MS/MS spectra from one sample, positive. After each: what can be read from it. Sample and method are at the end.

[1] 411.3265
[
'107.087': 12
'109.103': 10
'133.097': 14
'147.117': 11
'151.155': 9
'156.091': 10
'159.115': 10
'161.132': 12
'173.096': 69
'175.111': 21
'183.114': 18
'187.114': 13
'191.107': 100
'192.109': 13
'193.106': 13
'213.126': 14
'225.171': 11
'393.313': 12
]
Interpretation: Ion formula C28H43O2+; adduct and structure open. Confidence 0.97. It comes off at 7.8 min.
Possible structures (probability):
  0.30 Ergosterol peroxide, CC(C)C(C)C=CC(C)C1CCC2C1(C)CCC1C23C=CC2(CC(O)CCC12C)OO3 as [M+H-H2O]+
  0.04 cyathisterone, CC(C)C(C)C=CC(C)C1CCC2C3=CC(=O)C4CC(=O)CCC4(C)C3CCC21C as [M+H]+
  0.04 (6alpha,22E)-6-Hydroxy-4,7,22-ergostatrien-3-one, CC(C)C(C)C=CC(C)C1CCC2C3=CC(O)C4=CC(=O)CCC4(C)C3CCC21C as [M+H]+
  0.62 not listed
Annotated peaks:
  393.313: C28H41O+ (H2O lost)
  191.107: C12H15O2+
  175.111: C12H15O+
  173.096: C12H13O+
  161.132: C12H17+
  147.117: C11H15+

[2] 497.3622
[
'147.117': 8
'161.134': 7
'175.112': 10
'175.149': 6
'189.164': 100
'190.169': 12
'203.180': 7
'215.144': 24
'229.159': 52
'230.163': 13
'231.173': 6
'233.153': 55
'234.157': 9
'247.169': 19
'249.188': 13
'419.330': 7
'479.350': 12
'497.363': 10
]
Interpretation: Ion formula C32H49O4+; adduct and structure open. Confidence 1.00. It comes off at 7.8 min.
Annotated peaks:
  497.363: C32H49O4+ precursor
  479.350: C32H47O3+ (H2O lost)
  419.330: C30H43O+ (C2H6O3 lost)
  247.169: C16H23O2+
  233.153: C15H21O2+
  231.173: C16H23O+
  229.159: C16H21O+
  215.144: C15H19O+
  203.180: C15H23+
  189.164: C14H21+
  175.112: C12H15O+
  147.117: C11H15+

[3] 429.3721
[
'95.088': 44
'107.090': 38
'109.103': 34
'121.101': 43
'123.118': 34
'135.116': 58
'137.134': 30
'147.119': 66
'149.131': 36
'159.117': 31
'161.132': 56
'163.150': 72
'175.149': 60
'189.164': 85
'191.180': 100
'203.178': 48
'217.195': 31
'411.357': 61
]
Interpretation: Ion formula C29H49O2+; adduct and structure open. Another ion of the same compound would help confirm this. Confidence 0.98. It comes off at 7.8 min.
Annotated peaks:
  217.195: C16H25+
  191.180: C14H23+
  189.164: C14H21+
  175.149: C13H19+
  161.132: C12H17+
  159.117: C12H15+
  135.116: C10H15+
  123.118: C9H15+
  121.101: C9H13+

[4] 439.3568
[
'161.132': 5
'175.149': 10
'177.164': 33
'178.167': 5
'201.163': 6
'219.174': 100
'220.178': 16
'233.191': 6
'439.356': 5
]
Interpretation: C30H47O2+; most likely C30H46O2 as [M+H]+. No structure assigned. Confidence 0.75. It comes off at 7.9 min.
Annotated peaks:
  439.356: C30H47O2+ precursor
  233.191: C16H25O+
  219.174: C15H23O+
  201.163: C15H21+
  177.164: C13H21+
  161.132: C12H17+

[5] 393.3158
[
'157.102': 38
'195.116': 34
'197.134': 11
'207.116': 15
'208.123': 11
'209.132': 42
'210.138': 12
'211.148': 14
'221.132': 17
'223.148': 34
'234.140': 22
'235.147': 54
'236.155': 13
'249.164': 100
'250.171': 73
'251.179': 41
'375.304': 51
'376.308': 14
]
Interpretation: Ion formula probably C28H41O+. Confidence 0.86. It comes off at 8.0 min.
Annotated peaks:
  375.304: C28H39+ (H2O lost)
  251.179: C19H23+
  250.171: C19H22+•
  249.164: C19H21+
  236.155: C18H20+•
  235.147: C18H19+
  234.140: C18H18+•
  223.148: C17H19+
  221.132: C17H17+
  211.148: C16H19+
  209.132: C16H17+
  208.123: C16H16+•
  207.116: C16H15+
  195.116: C15H15+

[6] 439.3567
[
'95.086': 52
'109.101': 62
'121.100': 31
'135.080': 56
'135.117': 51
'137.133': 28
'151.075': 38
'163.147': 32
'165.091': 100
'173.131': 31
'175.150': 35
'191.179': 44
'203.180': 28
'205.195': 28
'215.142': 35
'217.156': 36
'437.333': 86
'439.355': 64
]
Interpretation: Ion formula C30H47O2+; adduct and structure open. Confidence 1.00. It comes off at 8.1 min.
Annotated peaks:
  439.355: C30H47O2+ precursor
  215.142: C15H19O+
  205.195: C15H25+
  191.179: C14H23+
  165.091: C10H13O2+
  151.075: C9H11O2+
  137.133: C10H17+
  135.117: C10H15+
  135.080: C9H11O+
  121.100: C9H13+
  109.101: C8H13+
  95.086: C7H11+

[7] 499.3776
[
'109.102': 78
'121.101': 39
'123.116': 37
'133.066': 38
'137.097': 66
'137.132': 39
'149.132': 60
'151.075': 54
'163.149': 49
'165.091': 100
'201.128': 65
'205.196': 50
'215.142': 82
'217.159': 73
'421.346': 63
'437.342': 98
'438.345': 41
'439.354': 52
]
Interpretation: Ion formula C32H51O4+; adduct and structure open. Confidence 1.00. It comes off at 8.1 min.
Annotated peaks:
  439.354: C30H47O2+ (C2H4O2 lost)
  437.342: C30H45O2+ (C2H6O2 lost)
  421.346: C30H45O+ (C2H6O3 lost)
  217.159: C15H21O+
  215.142: C15H19O+
  205.196: C15H25+
  201.128: C14H17O+
  165.091: C10H13O2+
  151.075: C9H11O2+
  149.132: C11H17+
  137.132: C10H17+
  137.097: C9H13O+
  133.066: C9H9O+
  123.116: C9H15+
  121.101: C9H13+

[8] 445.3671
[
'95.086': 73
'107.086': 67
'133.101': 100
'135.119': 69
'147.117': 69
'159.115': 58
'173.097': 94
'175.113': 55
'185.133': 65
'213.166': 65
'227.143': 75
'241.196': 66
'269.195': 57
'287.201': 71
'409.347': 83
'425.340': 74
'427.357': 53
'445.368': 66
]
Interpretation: Ion formula C29H49O3+; adduct and structure open. Confidence 0.96. It comes off at 8.1 min.
Annotated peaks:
  445.368: C29H49O3+ precursor
  427.357: C29H47O2+ (H2O lost)
  409.347: C29H45O+ (2 H2O lost)
  287.201: C19H27O2+
  227.143: C16H19O+
  185.133: C14H17+
  173.097: C12H13O+
  147.117: C11H15+
  107.086: C8H11+
  95.086: C7H11+

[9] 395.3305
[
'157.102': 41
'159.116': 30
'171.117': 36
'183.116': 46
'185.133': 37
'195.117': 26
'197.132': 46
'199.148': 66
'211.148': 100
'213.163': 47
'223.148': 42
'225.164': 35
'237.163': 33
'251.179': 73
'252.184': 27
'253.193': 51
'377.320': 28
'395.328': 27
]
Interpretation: Ion formula C28H43O+; adduct and structure open. Confidence 1.00. It comes off at 8.1 min.
Annotated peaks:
  395.328: C28H43O+ precursor
  377.320: C28H41+ (H2O lost)
  251.179: C19H23+
  237.163: C18H21+
  225.164: C17H21+
  223.148: C17H19+
  213.163: C16H21+
  211.148: C16H19+
  199.148: C15H19+
  197.132: C15H17+
  195.117: C15H15+
  185.133: C14H17+
  183.116: C14H15+
  171.117: C13H15+
  159.116: C12H15+
  157.102: C12H13+

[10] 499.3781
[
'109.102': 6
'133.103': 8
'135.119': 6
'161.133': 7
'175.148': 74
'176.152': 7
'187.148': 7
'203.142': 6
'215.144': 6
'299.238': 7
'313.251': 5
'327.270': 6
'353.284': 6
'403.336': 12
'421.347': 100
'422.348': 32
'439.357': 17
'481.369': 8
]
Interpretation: Ion formula C32H51O4+; adduct and structure open. Confidence 1.00. It comes off at 8.2 min.
Annotated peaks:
  481.369: C32H49O3+ (H2O lost)
  439.357: C30H47O2+ (C2H4O2 lost)
  421.347: C30H45O+ (C2H6O3 lost)
  403.336: C30H43+ (C2H8O4 lost)
  353.284: C25H37O+
  313.251: C22H33O+
  299.238: C21H31O+
  215.144: C15H19O+
  203.142: C14H19O+
  187.148: C14H19+
  175.148: C13H19+
  161.133: C12H17+
  109.102: C8H13+

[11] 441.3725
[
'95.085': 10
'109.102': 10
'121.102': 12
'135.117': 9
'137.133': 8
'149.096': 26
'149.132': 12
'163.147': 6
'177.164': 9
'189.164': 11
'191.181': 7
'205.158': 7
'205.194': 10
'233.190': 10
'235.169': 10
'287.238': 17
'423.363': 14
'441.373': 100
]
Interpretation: C30H49O2+; most likely C30H48O2 as [M+H]+. No structure assigned. Confidence 0.98. It comes off at 8.2 min.
Annotated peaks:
  441.373: C30H49O2+ precursor
  423.363: C30H47O+ (H2O lost)
  287.238: C20H31O+
  235.169: C15H23O2+
  233.190: C16H25O+
  205.194: C15H25+
  205.158: C14H21O+
  189.164: C14H21+
  177.164: C13H21+
  163.147: C12H19+
  149.132: C11H17+
  149.096: C10H13O+
  137.133: C10H17+
  135.117: C10H15+
  109.102: C8H13+
  95.085: C7H11+

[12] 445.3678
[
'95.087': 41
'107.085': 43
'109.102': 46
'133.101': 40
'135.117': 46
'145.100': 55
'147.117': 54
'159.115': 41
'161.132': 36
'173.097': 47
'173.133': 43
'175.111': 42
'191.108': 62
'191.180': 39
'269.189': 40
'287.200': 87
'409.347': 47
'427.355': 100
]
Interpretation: Ion formula C29H49O3+; adduct and structure open. Confidence 1.00. It comes off at 8.3 min.
Annotated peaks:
  427.355: C29H47O2+ (H2O lost)
  409.347: C29H45O+ (2 H2O lost)
  287.200: C19H27O2+
  191.180: C14H23+
  175.111: C12H15O+
  173.133: C13H17+
  161.132: C12H17+
  147.117: C11H15+
  145.100: C11H13+
  135.117: C10H15+
  109.102: C8H13+
  107.085: C8H11+

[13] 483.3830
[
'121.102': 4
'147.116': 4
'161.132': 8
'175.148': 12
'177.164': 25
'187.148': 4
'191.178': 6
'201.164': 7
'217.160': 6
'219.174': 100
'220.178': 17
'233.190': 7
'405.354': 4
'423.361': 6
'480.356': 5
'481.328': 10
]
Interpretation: C32H51O3+; most likely C32H50O3 as [M+H]+. No structure assigned. Confidence 0.96. It comes off at 8.5 min.
Annotated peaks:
  423.361: C30H47O+ (C2H4O2 lost)
  233.190: C16H25O+
  219.174: C15H23O+
  201.164: C15H21+
  191.178: C14H23+
  187.148: C14H19+
  177.164: C13H21+
  175.148: C13H19+
  161.132: C12H17+
  147.116: C11H15+

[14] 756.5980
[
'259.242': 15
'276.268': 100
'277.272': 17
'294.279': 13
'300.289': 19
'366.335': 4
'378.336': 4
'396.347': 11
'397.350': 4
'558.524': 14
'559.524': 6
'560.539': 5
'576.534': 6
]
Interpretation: C43H82NO9+; most likely C43H81NO9 as [M+H]+. No structure assigned. Confidence 1.00. It comes off at 9.3 min.
Annotated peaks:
  576.534: C37H70NO3+
  560.539: C37H70NO2+
  558.524: C37H68NO2+
  396.347: C24H46NO3+
  378.336: C24H44NO2+
  366.335: C23H44NO2+
  300.289: C18H38NO2+
  294.279: C19H36NO+
  276.268: C19H34N+
  259.242: C19H31+

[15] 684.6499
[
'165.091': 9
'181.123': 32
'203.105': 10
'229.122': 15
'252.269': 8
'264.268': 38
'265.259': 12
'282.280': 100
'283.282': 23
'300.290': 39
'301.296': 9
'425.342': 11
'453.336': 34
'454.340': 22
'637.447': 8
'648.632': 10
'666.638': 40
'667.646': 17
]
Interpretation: Ion formula C42H86NO5+; adduct and structure open. Confidence 1.00. It comes off at 9.3 min.
Annotated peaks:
  666.638: C42H84NO4+ (H2O lost)
  300.290: C18H38NO2+
  282.280: C18H36NO+
  264.268: C18H34N+
  252.269: C17H34N+
  181.123: C11H17O2+
  165.091: C10H13O2+

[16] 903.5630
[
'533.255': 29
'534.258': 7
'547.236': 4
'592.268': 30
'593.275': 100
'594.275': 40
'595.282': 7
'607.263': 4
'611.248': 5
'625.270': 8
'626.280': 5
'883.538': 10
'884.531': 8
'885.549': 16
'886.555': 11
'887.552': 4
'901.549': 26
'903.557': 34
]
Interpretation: C55H75N4O7+; most likely C55H74N4O7 as [M+H]+. No structure assigned. Confidence 0.93. It comes off at 9.3 min.
Annotated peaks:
  903.557: C55H75N4O7+ precursor
  886.555: C55H74N4O6+•
  885.549: C55H73N4O6+ (H2O lost)
  611.248: C34H35N4O7+
  595.282: C36H39N2O6+
  593.275: C35H37N4O5+
  592.268: C37H38NO6+
  547.236: C33H31N4O4+

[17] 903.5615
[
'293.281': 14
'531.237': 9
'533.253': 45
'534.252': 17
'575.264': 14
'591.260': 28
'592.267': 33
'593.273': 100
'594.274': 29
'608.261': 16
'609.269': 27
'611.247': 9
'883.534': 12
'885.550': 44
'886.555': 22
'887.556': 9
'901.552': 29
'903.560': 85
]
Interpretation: C55H75N4O7+; most likely C55H74N4O7 as [M+H]+. No structure assigned. Confidence 0.92. It comes off at 9.5 min.
Annotated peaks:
  903.560: C55H75N4O7+ precursor
  885.550: C55H73N4O6+ (H2O lost)
  611.247: C34H35N4O7+
  609.269: C35H37N4O6+
  608.261: C37H38NO7+
  593.273: C35H37N4O5+
  592.267: C37H38NO6+
  591.260: C35H35N4O5+
  575.264: C35H35N4O4+
  534.252: C34H34N2O4+•

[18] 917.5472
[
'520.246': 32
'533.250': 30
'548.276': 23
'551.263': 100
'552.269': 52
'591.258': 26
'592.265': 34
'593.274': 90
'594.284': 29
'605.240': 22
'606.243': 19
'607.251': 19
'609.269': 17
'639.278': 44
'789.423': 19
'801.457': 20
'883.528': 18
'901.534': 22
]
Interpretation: Unassigned. It comes off at 9.5 min.

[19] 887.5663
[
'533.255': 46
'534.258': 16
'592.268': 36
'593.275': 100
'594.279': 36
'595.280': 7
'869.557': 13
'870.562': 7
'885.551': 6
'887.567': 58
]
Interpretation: C55H75N4O6+; most likely C55H74N4O6 as [M+H]+. No structure assigned. Confidence 0.98. It comes off at 10.2 min.
Annotated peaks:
  887.567: C55H75N4O6+ precursor
  869.557: C55H73N4O5+ (H2O lost)
  593.275: C35H37N4O5+
  592.268: C37H38NO6+
  533.255: C33H33N4O3+

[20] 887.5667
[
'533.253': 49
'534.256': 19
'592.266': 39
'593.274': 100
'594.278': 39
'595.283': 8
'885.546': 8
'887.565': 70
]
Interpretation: C55H75N4O6+; most likely C55H74N4O6 as [M+H]+. No structure assigned. Class: Tetrapyrroles and derivatives. Confidence 0.98. It comes off at 10.2 min.
Annotated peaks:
  887.565: C55H75N4O6+ precursor
  593.274: C35H37N4O5+
  592.266: C37H38NO6+
  533.253: C33H33N4O3+

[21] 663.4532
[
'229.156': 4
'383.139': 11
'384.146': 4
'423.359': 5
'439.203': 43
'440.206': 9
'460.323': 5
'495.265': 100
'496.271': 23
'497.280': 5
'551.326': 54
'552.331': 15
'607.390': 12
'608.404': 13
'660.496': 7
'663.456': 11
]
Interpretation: Level 3: C42H63O4P | [M+H]+ | Tris(2,4-di-tert-butylphenyl)phosphate or isomer | CC(C)(C)c1ccc(OP(=O)(Oc2ccc(C(C)(C)C)cc2C(C)(C)C)Oc2ccc(C(C)(C)C)cc2C(C)(C)C)c(C(C)(C)C)c1. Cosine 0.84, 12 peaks. It comes off at 10.3 min.
Annotated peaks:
  663.456: C42H64O4P+ precursor
  607.390: C38H56O4P+ (C4H8 lost)
  551.326: C34H48O4P+
  495.265: C30H40O4P+
  439.203: C26H32O4P+
  383.139: C22H24O4P+

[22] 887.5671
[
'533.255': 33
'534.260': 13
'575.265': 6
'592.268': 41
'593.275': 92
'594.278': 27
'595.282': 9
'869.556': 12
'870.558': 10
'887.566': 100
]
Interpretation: C55H75N4O6+; most likely C55H74N4O6 as [M+H]+. No structure assigned. Confidence 0.97. It comes off at 10.6 min.
Annotated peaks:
  869.556: C55H73N4O5+ (H2O lost)
  593.275: C35H37N4O5+
  592.268: C37H38NO6+
  575.265: C35H35N4O4+
  533.255: C33H33N4O3+

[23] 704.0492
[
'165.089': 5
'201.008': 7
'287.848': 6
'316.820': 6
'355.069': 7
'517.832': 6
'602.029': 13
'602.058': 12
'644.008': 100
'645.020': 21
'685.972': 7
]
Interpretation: Formula C18H20F3N3O23 ([M+H]+), rings plus double bonds: 9. No structure assigned. It comes off at 13.5 min.
Annotated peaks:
  645.020: C15H17F2N3O23+•
  644.008: C16H15F3N2O22+•
  165.089: C8H12F3+

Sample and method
Organism: Atta texana
MS platform: maXis
Sample: setting: fungus garden layer D; material: fungus garden; method: C18 reversed phase LC, maXis Q-TOF, ESI positive; extract: dichloromethane-methanol (2:1)
Data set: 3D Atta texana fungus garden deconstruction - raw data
Tags: Atta texana, Fungus-growing Atta texana
